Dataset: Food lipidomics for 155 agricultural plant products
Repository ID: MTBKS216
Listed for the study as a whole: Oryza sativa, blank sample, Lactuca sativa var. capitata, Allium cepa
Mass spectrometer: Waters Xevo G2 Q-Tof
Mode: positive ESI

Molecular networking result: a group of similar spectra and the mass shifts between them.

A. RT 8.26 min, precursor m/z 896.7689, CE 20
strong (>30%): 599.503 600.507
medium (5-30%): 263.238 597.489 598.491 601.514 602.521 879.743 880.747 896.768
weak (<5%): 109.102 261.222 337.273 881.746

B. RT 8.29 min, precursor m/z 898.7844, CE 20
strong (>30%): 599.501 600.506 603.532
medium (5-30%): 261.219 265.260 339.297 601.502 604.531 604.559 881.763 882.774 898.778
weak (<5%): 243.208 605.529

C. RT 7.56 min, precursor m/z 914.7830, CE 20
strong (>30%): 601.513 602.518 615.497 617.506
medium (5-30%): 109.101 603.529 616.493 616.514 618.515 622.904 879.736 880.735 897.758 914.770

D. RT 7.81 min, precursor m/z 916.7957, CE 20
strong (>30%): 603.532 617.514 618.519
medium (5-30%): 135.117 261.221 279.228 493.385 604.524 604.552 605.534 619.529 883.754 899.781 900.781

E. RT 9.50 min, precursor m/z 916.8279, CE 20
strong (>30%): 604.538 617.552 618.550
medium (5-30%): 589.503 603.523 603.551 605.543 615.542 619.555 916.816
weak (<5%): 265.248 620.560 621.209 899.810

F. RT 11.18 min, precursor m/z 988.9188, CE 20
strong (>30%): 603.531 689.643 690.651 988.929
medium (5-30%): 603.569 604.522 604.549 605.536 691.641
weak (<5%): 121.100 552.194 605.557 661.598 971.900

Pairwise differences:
A to B: +2.016, +H2
B to D: +18.011, +H2O
B to F: +90.134, +C6H18
B to E: +18.043, +CH6
C to D: +2.013, +H2

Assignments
A: Main product ions: 879.743 C57H99O6+, 601.514 C39H69O4+, 599.503 C39H67O4+, 597.489 C39H65O4+. triacylglycerol; TG 54:6; C57H98O6; [M+NH4]+. Sum composition; the individual chains are not resolved.
B: Composition C57H104NO6+; not identified further.
D: Tentative composition C57H106NO7+.
F: Assigned ions: 689.643 C45H85O4+, 604.549 C35H74NO6+, 603.569 C40H75O3+, 603.531 C39H71O4+, 121.100 C9H13+. Ion C63H122NO6+, likely [M+NH4]+ of C63H118O6; structure open.
E: Composition C58H110NO6+; not identified further. Class: Glycerolipids.
C: Fragment formulas: 616.493 C38H66NO5+, 615.497 C39H67O5+, 602.518 C38H68NO4+. Composition C57H104NO7+; not identified further. Class: Glycerolipids.
